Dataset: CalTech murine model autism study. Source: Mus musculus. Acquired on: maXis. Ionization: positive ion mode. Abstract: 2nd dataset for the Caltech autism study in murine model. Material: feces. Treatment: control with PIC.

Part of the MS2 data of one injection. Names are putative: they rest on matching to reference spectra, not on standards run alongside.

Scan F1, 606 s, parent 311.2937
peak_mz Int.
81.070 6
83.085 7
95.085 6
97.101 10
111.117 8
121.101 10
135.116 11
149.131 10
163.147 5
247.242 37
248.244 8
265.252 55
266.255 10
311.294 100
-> C20H38O2, seen as [M+H]+: FA 18:1 ethyl ester. Belongs to fatty acid ester.
Fragment ions: 311.294 C20H39O2+ precursor; 265.252 C18H33O+; 247.242 C18H31+; 163.147 C12H19+; 149.131 C11H17+; 135.116 C10H15+; 121.101 C9H13+; 111.117 C8H15+; 97.101 C7H13+; 95.085 C7H11+; 83.085 C6H11+; 81.070 C6H9+

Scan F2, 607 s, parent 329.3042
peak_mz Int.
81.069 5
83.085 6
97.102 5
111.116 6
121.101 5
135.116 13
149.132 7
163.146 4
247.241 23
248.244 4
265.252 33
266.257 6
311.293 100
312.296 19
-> Level 3: related to the [M+H]+ ion of Methyl 12-hydroxyoctadecanoate, CCCCCCC(O)CCCCCCCCCCC(=O)OC, with +CH2 (+14.0157 Da). Ion C20H41O3+, neutral C20H40O3. Suggests one more CH2 (methylated form or homolog). Treat the relationship as a lead only.
Fragment ions: 311.293 C20H39O2+; 265.252 C18H33O+; 247.241 C18H31+; 149.132 C11H17+; 135.116 C10H15+; 121.101 C9H13+; 111.116 C8H15+; 97.102 C7H13+; 83.085 C6H11+; 81.069 C6H9+

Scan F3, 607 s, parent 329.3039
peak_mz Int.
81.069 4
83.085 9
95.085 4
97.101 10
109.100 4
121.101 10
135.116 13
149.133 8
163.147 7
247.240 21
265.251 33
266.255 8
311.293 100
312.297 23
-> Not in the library, but it fragments like Methyl 12-hydroxyoctadecanoate (CCCCCCC(O)CCCCCCCCCCC(=O)OC) offset by +14.0157 = +CH2. That gives C20H40O3 ([M+H]+). Most simply one more CH2 (methylated form or homolog), position undetermined. Treat the relationship as a lead only.
Fragment ions: 311.293 C20H39O2+; 265.251 C18H33O+; 247.240 C18H31+; 163.147 C12H19+; 149.133 C11H17+; 135.116 C10H15+; 121.101 C9H13+; 109.100 C8H13+; 97.101 C7H13+; 95.085 C7H11+; 83.085 C6H11+; 81.069 C6H9+

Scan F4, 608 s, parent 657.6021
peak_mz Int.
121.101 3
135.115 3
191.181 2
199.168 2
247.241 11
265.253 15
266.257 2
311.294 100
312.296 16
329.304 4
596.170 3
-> Composition C40H81O6+; not identified further. Class: Fatty Acyls.
Fragment ions: 329.304 C20H41O3+; 311.294 C20H39O2+; 265.253 C18H33O+; 247.241 C18H31+

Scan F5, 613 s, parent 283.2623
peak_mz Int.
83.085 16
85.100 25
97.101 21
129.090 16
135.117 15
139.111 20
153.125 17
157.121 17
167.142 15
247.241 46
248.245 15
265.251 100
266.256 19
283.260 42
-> Composition C18H35O2+; not identified further.
Fragment ions: 283.260 C18H35O2+ precursor; 265.251 C18H33O+; 247.241 C18H31+; 167.142 C11H19O+; 157.121 C9H17O2+; 139.111 C9H15O+; 129.090 C7H13O2+; 97.101 C7H13+; 85.100 C6H13+; 83.085 C6H11+

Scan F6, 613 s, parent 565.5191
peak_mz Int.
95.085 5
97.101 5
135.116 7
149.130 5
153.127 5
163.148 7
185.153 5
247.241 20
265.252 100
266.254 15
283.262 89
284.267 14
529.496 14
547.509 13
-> Composition C36H69O4+; not identified further. Class: Fatty Acyls.
Fragment ions: 529.496 C36H65O2+; 283.262 C18H35O2+; 265.252 C18H33O+; 247.241 C18H31+; 185.153 C11H21O2+; 163.148 C12H19+; 153.127 C10H17O+; 135.116 C10H15+; 97.101 C7H13+; 95.085 C7H11+

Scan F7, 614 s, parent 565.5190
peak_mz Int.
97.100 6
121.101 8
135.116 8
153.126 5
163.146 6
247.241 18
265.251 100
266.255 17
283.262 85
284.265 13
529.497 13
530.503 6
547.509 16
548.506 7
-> Composition C36H69O4+; not identified further. Class: Fatty Acyls.
Fragment ions: 529.497 C36H65O2+; 283.262 C18H35O2+; 265.251 C18H33O+; 247.241 C18H31+; 153.126 C10H17O+; 135.116 C10H15+; 121.101 C9H13+; 97.100 C7H13+

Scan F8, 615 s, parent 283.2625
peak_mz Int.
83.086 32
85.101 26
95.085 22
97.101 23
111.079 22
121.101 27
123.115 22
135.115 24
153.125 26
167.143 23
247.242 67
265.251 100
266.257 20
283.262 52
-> Composition C18H35O2+; not identified further.
Fragment ions: 283.262 C18H35O2+ precursor; 265.251 C18H33O+; 167.143 C11H19O+; 135.115 C10H15+; 123.115 C9H15+; 121.101 C9H13+; 111.079 C7H11O+; 97.101 C7H13+; 95.085 C7H11+; 85.101 C6H13+; 83.086 C6H11+

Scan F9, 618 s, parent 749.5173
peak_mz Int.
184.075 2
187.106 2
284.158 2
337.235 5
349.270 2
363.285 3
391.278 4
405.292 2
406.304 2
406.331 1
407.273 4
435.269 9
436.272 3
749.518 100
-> No confident match or formula.

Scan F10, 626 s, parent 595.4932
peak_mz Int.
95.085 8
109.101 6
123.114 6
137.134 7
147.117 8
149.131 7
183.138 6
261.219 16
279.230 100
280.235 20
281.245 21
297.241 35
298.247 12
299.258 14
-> Likely formula C36H66O6 ([M+H]+, ion C36H67O6+).
Fragment ions: 299.258 C18H35O3+; 297.241 C18H33O3+; 281.245 C18H33O2+; 279.230 C18H31O2+; 261.219 C18H29O+; 183.138 C11H19O2+; 149.131 C11H17+; 147.117 C11H15+; 109.101 C8H13+; 95.085 C7H11+
Candidates for C36H66O6 [M+H]+, with the chance of each: CCCCCCC(O)CC1OC1CCCCCCCC(=O)OC(CC=CCCCCCCCC(=O)O)CCCCCC 0.07; something else 0.93

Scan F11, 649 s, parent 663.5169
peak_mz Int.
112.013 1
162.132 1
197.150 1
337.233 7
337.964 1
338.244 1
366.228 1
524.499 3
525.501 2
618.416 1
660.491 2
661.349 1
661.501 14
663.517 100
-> No confident match or formula.

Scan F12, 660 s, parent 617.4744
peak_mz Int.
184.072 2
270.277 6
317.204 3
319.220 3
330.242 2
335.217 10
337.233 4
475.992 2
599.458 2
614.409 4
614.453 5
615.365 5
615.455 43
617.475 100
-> Unknown.

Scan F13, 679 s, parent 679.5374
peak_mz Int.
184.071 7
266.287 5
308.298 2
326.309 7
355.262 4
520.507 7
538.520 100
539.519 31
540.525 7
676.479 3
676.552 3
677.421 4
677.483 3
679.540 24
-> Composition C36H76N2O7P+; not identified further. Class: Organic phosphoric acids and derivatives.
Fragment ions: 679.540 C36H76N2O7P+ precursor; 520.507 C34H66NO2+

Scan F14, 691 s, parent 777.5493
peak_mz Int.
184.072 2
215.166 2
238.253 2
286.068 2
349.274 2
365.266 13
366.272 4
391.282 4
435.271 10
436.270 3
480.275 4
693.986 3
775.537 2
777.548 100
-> No annotation.

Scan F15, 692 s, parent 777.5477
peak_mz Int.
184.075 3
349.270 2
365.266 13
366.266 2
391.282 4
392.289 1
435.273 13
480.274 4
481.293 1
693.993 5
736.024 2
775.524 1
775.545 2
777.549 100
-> No confident match or formula.

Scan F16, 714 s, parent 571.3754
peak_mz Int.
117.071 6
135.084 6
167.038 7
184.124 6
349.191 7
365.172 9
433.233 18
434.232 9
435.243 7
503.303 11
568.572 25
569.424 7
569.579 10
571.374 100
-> Unassigned.

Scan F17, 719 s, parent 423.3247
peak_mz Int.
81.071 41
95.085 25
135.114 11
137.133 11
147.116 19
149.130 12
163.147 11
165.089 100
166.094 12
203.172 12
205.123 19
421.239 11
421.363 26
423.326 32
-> Composition C29H43O2+; not identified further. Class: Prenol lipids.
Fragment ions: 165.089 C10H13O2+; 163.147 C12H19+; 147.116 C11H15+; 95.085 C7H11+
Candidates, with the chance of each: Vatiquinone, CC(C)=CCCC(C)=CCCC(C)=CCCC(C)(O)CCC1=C(C)C(=O)C(C)=C(C)C1=O as [M+H-H2O]+ 0.30; CC(C)=CCCC(C)=CC=CC(C)=CCCC1(C)CCc2c(C)c(O)c(C)c(C)c2O1 as [M+H]+ 0.26; something else 0.44

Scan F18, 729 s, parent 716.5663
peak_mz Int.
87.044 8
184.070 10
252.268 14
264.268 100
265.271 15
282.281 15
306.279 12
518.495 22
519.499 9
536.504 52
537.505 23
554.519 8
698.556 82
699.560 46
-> Likely formula C40H77NO9 ([M+H]+, ion C40H78NO9+). Class: Sphingolipids.
Fragment ions: 698.556 C40H76NO8+; 536.504 C34H66NO3+; 264.268 C18H34N+; 252.268 C17H34N+; 87.044 C4H7O2+

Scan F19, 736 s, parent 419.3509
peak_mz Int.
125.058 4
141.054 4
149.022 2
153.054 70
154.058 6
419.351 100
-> Likely formula C27H46O3 ([M+H]+, ion C27H47O3+).
Fragment ions: 419.351 C27H47O3+ precursor; 153.054 C8H9O3+; 141.054 C7H9O3+; 125.058 C7H9O2+
Candidates for C27H46O3 [M+H]+, with the chance of each: CCCCCCCCCCCCCCCCCCCCC1=CC(=O)C=C(OC)C1=O (in silico) 0.08; COc1c(O)cc(O)cc1CCC(C)CCCC(C)CCCC(C)CCC=C(C)C 0.04; something else 0.88

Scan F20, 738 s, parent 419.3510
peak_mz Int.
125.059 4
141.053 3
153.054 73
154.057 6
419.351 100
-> Likely formula C27H46O3 ([M+H]+, ion C27H47O3+).
Fragment ions: 419.351 C27H47O3+ precursor; 153.054 C8H9O3+; 141.053 C7H9O3+; 125.059 C7H9O2+
Candidates for C27H46O3 [M+H]+, with the chance of each: CCCCCCCCCCCCCCCCCCCCC1=CC(=O)C=C(OC)C1=O (in silico) 0.08; COc1c(O)cc(O)cc1CCC(C)CCCC(C)CCCC(C)CCC=C(C)C 0.04; something else 0.88

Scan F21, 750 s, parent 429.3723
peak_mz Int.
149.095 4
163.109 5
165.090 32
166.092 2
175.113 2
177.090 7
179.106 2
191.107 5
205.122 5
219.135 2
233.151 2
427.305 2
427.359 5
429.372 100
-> Composition C29H49O2+; not identified further. Class: Prenol lipids.
Fragment ions: 429.372 C29H49O2+ precursor; 205.122 C13H17O2+; 191.107 C12H15O2+; 179.106 C11H15O2+; 177.090 C11H13O2+; 165.090 C10H13O2+; 149.095 C10H13O+
Candidates, with the chance of each: Cc1c(C)c2c(c(C)c1O)C=CC(C)(CCCC(C)CCCC(C)CCCC(C)C)O2 as [M+H]+ 0.12; Tocopherylquinone, CC1=C(C)C(=O)C(CCC(C)(O)CCCC(C)CCCC(C)CCCC(C)C)=C(C)C1=O as [M+H-H2O]+ 0.09; Cc1c(C)c2c(c(C)c1O)CCC(C)(CCCC(C)CCCC(C)CCCC(C)(C)O)O2 as [M+H-H2O]+ 0.04; 13-hydroxy-alpha-tocopherol, Cc1c(C)c2c(c(C)c1O)CCC(C)(CCCC(C)CCCC(C)CCCC(C)CO)O2 as [M+H-H2O]+ 0.03; something else 0.72

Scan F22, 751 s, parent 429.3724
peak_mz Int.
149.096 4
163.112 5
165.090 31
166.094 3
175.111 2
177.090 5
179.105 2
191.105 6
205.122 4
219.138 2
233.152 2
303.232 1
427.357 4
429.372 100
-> Composition C29H49O2+; not identified further. Class: Prenol lipids.
Fragment ions: 429.372 C29H49O2+ precursor; 233.152 C15H21O2+; 205.122 C13H17O2+; 191.105 C12H15O2+; 179.105 C11H15O2+; 177.090 C11H13O2+; 175.111 C12H15O+; 165.090 C10H13O2+; 163.112 C11H15O+; 149.096 C10H13O+

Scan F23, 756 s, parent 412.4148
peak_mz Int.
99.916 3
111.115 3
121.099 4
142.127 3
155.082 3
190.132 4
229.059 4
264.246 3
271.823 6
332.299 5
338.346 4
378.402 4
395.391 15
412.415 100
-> Unknown.

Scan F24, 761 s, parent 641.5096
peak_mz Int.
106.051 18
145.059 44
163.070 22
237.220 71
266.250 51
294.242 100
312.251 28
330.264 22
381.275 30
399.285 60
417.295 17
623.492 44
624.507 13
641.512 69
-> Not annotated.

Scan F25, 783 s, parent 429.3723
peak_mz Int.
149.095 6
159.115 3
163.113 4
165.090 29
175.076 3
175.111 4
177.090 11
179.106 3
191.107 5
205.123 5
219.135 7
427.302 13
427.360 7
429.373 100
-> Composition C29H49O2+; not identified further.
Fragment ions: 429.373 C29H49O2+ precursor; 179.106 C11H15O2+; 177.090 C11H13O2+; 175.111 C12H15O+; 165.090 C10H13O2+; 149.095 C10H13O+

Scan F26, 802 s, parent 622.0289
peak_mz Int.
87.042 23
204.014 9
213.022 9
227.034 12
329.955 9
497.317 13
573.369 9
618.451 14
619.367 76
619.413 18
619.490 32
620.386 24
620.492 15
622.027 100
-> No confident match or formula.

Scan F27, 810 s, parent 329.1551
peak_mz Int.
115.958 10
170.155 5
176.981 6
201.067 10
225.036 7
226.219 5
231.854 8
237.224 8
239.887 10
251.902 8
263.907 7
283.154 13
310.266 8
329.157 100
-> No confident match or formula.

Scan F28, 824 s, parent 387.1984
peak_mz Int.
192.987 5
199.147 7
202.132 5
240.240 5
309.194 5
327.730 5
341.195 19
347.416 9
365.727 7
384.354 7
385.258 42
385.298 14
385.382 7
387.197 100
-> No confident match or formula.

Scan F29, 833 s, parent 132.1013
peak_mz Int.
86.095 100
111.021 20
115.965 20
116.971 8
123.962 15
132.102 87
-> Likely formula C6H13NO2 ([M+H]+, ion C6H14NO2+). Class: Carboxylic acids and derivatives.
Fragment ions: 132.102 C6H14NO2+ precursor; 86.095 C5H12N+
Candidates for C6H13NO2 [M+H]+, with the chance of each: Isoleucine, CCC(C)C(N)C(=O)O 0.30; Leucine, CC(C)CC(N)C(=O)O 0.04; something else 0.66
